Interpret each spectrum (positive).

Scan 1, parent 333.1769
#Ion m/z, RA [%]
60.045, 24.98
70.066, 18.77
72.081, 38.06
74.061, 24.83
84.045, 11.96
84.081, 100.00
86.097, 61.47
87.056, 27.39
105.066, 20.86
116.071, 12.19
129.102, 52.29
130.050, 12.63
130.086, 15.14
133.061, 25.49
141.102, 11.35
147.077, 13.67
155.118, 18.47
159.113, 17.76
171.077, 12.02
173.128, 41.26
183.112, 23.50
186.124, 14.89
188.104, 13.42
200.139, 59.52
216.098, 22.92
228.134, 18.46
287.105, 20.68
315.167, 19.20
Likely formula C13H24N4O6 ([M+H]+, ion C13H25N4O6+). Retention 25 s.
Peak formulas, by exact mass: 60.045 C2H6NO+; 70.066 C4H8N+; 72.081 C4H10N+; 74.061 C3H8NO+; 84.045 C4H6NO+; 84.081 C5H10N+; 86.097 C5H12N+; 87.056 C3H7N2O+; 105.066 C3H9N2O2+; 116.071 C5H10NO2+; 129.102 C6H13N2O+; 130.050 C5H8NO3+; 130.086 C6H12NO2+; 133.061 C4H9N2O3+; 141.102 C7H13N2O+; 147.077 C5H11N2O3+; 155.118 C8H15N2O+; 159.113 C7H15N2O2+; 171.077 C7H11N2O3+; 173.128 C8H17N2O2+; 183.112 C9H15N2O2+; 186.124 C8H16N3O2+; 188.104 C7H14N3O3+; 200.139 C9H18N3O2+; 216.098 C8H14N3O4+; 228.134 C10H18N3O3+; 315.167 C13H23N4O5+

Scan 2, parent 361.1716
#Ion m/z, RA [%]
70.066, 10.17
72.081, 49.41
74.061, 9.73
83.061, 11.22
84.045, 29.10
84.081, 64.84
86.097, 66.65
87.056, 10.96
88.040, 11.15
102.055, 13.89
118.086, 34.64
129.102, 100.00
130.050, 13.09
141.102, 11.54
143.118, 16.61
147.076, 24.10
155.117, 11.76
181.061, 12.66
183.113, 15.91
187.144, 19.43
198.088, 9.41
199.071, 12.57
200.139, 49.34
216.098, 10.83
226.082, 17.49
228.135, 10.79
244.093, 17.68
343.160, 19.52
Likely formula C14H24N4O7 ([M+H]+, ion C14H25N4O7+). Retention 25 s.
Peak formulas, by exact mass: 70.066 C4H8N+; 72.081 C4H10N+; 74.061 C3H8NO+; 83.061 C4H7N2+; 84.045 C4H6NO+; 84.081 C5H10N+; 86.097 C5H12N+; 87.056 C3H7N2O+; 88.040 C3H6NO2+; 102.055 C4H8NO2+; 118.086 C5H12NO2+; 129.102 C6H13N2O+; 130.050 C5H8NO3+; 141.102 C7H13N2O+; 143.118 C7H15N2O+; 147.076 C5H11N2O3+; 155.117 C8H15N2O+; 181.061 C8H9N2O3+; 183.113 C9H15N2O2+; 187.144 C9H19N2O2+; 198.088 C8H12N3O3+; 199.071 C8H11N2O4+; 200.139 C9H18N3O2+; 216.098 C8H14N3O4+; 226.082 C9H12N3O4+; 228.135 C10H18N3O3+; 244.093 C9H14N3O5+

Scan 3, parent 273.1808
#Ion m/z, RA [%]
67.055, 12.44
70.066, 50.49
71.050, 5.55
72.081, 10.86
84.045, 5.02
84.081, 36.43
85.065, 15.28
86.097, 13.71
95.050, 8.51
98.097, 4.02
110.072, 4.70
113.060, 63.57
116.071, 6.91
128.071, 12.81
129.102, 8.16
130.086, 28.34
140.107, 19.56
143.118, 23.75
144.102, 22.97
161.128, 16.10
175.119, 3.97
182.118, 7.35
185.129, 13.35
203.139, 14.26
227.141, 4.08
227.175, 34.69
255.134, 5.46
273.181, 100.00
Likely formula C13H24N2O4 ([M+H]+, ion C13H25N2O4+). Class: Carboxylic acids and derivatives. Retention 26 s.
Ranked candidates for C13H24N2O4 [M+H]+: 0.19 CC(=CC(=O)NCCCC(C(=O)O)N(C)C)CCO (in silico); 0.81 none of these
Peak formulas, by exact mass: 67.055 C5H7+; 70.066 C4H8N+; 71.050 C4H7O+; 72.081 C4H10N+; 84.045 C4H6NO+; 84.081 C5H10N+; 85.065 C5H9O+; 86.097 C5H12N+; 95.050 C6H7O+; 98.097 C6H12N+; 113.060 C6H9O2+; 116.071 C5H10NO2+; 128.071 C6H10NO2+; 129.102 C6H13N2O+; 130.086 C6H12NO2+; 140.107 C8H14NO+; 143.118 C7H15N2O+; 144.102 C7H14NO2+; 161.128 C7H17N2O2+; 182.118 C10H16NO2+; 185.129 C9H17N2O2+; 203.139 C9H19N2O3+; 227.175 C12H23N2O2+; 273.181 C13H25N2O4+ (precursor)

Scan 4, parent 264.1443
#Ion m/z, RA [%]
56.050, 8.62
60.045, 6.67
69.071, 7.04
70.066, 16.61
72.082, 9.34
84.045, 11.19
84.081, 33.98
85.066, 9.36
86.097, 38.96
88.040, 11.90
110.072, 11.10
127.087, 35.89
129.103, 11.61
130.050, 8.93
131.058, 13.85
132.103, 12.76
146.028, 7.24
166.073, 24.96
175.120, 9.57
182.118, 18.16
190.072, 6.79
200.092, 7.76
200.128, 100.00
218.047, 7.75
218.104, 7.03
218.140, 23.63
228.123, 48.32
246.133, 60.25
Likely formula C11H21NO6 ([M+H]+, ion C11H22NO6+). Retention 26 s.
Ranked candidates for C11H21NO6 [M+H]+: 0.42 CC(C)CC(NCC(=O)C(O)C(O)CO)C(=O)O; 0.06 CC(C)CC(NCC1(O)OCC(O)C1O)C(=O)O (in silico); 0.04 CCC(C)C(NCC(=O)C(O)C(O)CO)C(=O)O; 0.48 none of these
Peak formulas, by exact mass: 56.050 C3H6N+; 60.045 C2H6NO+; 69.071 C5H9+; 70.066 C4H8N+; 72.082 C4H10N+; 84.045 C4H6NO+; 84.081 C5H10N+; 85.066 C5H9O+; 86.097 C5H12N+; 88.040 C3H6NO2+; 130.050 C5H8NO3+; 132.103 C6H14NO2+; 182.118 C10H16NO2+; 190.072 C7H12NO5+; 200.092 C9H14NO4+; 200.128 C10H18NO3+; 228.123 C11H18NO4+; 246.133 C11H20NO5+

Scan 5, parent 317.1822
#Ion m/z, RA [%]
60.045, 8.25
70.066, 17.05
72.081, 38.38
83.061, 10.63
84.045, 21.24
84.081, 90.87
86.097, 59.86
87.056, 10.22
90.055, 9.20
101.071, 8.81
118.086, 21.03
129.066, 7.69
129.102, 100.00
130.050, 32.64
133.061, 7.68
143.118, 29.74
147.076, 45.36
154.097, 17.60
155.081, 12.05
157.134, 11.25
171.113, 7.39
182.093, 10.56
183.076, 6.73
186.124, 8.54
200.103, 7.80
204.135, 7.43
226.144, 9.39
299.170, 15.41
Likely formula C13H24N4O5 ([M+H]+, ion C13H25N4O5+). Retention 27 s.
Ranked candidates for C13H24N4O5 [M+H]+: 0.09 Gly-Ile-Gln, CCC(C)C(NC(=O)CN)C(=O)NC(CCC(N)=O)C(=O)O; 0.05 Gly-Leu-Gln, CC(C)CC(NC(=O)CN)C(=O)NC(CCC(N)=O)C(=O)O; 0.04 Leu-Ala-Asn, CC(C)CC(N)C(=O)NC(C)C(=O)NC(CC(N)=O)C(=O)O; 0.82 none of these
Peak formulas, by exact mass: 60.045 C2H6NO+; 70.066 C4H8N+; 72.081 C4H10N+; 83.061 C4H7N2+; 84.045 C4H6NO+; 84.081 C5H10N+; 86.097 C5H12N+; 87.056 C3H7N2O+; 90.055 C3H8NO2+; 101.071 C4H9N2O+; 118.086 C5H12NO2+; 129.066 C5H9N2O2+; 129.102 C6H13N2O+; 130.050 C5H8NO3+; 133.061 C4H9N2O3+; 143.118 C7H15N2O+; 147.076 C5H11N2O3+; 154.097 C7H12N3O+; 155.081 C7H11N2O2+; 157.134 C8H17N2O+; 171.113 C8H15N2O2+; 182.093 C8H12N3O2+; 183.076 C8H11N2O3+; 186.124 C8H16N3O2+; 200.103 C8H14N3O3+; 204.135 C8H18N3O3+; 226.144 C12H20NO3+

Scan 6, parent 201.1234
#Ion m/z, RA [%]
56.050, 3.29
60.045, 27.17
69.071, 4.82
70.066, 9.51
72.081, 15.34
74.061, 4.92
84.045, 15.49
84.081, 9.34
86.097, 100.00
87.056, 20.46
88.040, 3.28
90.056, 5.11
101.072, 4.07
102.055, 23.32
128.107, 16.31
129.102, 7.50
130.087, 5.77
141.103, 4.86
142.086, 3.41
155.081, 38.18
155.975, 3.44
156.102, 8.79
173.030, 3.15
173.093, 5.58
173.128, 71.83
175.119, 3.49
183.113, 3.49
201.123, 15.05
Ion formula C9H17N2O3+; adduct and structure open. Possibly formed in the source. Retention 27 s.
Peak formulas, by exact mass: 60.045 C2H6NO+; 69.071 C5H9+; 70.066 C4H8N+; 72.081 C4H10N+; 74.061 C3H8NO+; 84.045 C4H6NO+; 84.081 C5H10N+; 86.097 C5H12N+; 87.056 C3H7N2O+; 90.056 C3H8NO2+; 101.072 C4H9N2O+; 102.055 C4H8NO2+; 128.107 C7H14NO+; 129.102 C6H13N2O+; 130.087 C6H12NO2+; 141.103 C7H13N2O+; 155.081 C7H11N2O2+; 156.102 C8H14NO2+; 173.093 C7H13N2O3+; 173.128 C8H17N2O2+; 201.123 C9H17N2O3+ (precursor)

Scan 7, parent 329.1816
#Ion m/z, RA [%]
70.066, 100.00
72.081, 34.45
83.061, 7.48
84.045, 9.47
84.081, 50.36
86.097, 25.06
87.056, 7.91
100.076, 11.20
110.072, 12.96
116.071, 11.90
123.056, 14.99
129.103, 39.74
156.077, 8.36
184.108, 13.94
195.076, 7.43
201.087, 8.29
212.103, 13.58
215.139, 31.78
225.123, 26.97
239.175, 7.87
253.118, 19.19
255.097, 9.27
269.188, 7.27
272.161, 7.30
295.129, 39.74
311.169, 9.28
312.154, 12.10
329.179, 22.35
Likely formula C14H24N4O5 ([M+H]+, ion C14H25N4O5+). Retention 28 s.
Ranked candidates for C14H24N4O5 [M+H]+: 0.18 Asn-Pro-Val, CC(C)C(NC(=O)C1CCCN1C(=O)C(N)CC(N)=O)C(=O)O; 0.13 Pro-Asn-Val, CC(C)C(NC(=O)C(CC(N)=O)NC(=O)C1CCCN1)C(=O)O; 0.69 none of these
Peak formulas, by exact mass: 70.066 C4H8N+; 72.081 C4H10N+; 83.061 C4H7N2+; 84.045 C4H6NO+; 84.081 C5H10N+; 86.097 C5H12N+; 87.056 C3H7N2O+; 100.076 C5H10NO+; 110.072 C5H8N3+; 116.071 C5H10NO2+; 123.056 C6H7N2O+; 129.103 C6H13N2O+; 156.077 C6H10N3O2+; 184.108 C8H14N3O2+; 201.087 C8H13N2O4+; 212.103 C9H14N3O3+; 215.139 C10H19N2O3+; 225.123 C11H17N2O3+; 239.175 C13H23N2O2+; 253.118 C12H17N2O4+; 272.161 C12H22N3O4+; 329.179 C14H25N4O5+ (precursor)

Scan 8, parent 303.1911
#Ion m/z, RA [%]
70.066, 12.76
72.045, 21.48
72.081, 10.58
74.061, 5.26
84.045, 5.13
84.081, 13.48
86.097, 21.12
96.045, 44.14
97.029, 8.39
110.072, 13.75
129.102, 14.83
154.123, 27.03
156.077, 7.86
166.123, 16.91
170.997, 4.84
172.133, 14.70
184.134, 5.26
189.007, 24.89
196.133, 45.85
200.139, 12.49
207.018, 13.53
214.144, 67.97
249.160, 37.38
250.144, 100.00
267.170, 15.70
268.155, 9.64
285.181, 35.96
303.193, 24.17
Ion formula C14H27N2O5+; adduct and structure open. Retention 28 s.
Peak formulas, by exact mass: 70.066 C4H8N+; 72.045 C3H6NO+; 72.081 C4H10N+; 74.061 C3H8NO+; 84.045 C4H6NO+; 84.081 C5H10N+; 86.097 C5H12N+; 96.045 C5H6NO+; 97.029 C5H5O2+; 129.102 C6H13N2O+; 154.123 C9H16NO+; 166.123 C10H16NO+; 172.133 C9H18NO2+; 184.134 C10H18NO2+; 196.133 C11H18NO2+; 214.144 C11H20NO3+; 249.160 C14H21N2O2+; 250.144 C14H20NO3+; 267.170 C14H23N2O3+; 268.155 C14H22NO4+; 285.181 C14H25N2O4+; 303.193 C14H27N2O5+ (precursor)

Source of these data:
Organism: Homo sapiens
Acquired on: Q Exactive
Sample metadata: treatment: anti-inflammatory diet; clinical group: rheumatoid arthritis; material: feces; time: visit T3; method: C18 reverse phase, ESI positive, Q Exactive; extract: methanol-water (1:1)
Data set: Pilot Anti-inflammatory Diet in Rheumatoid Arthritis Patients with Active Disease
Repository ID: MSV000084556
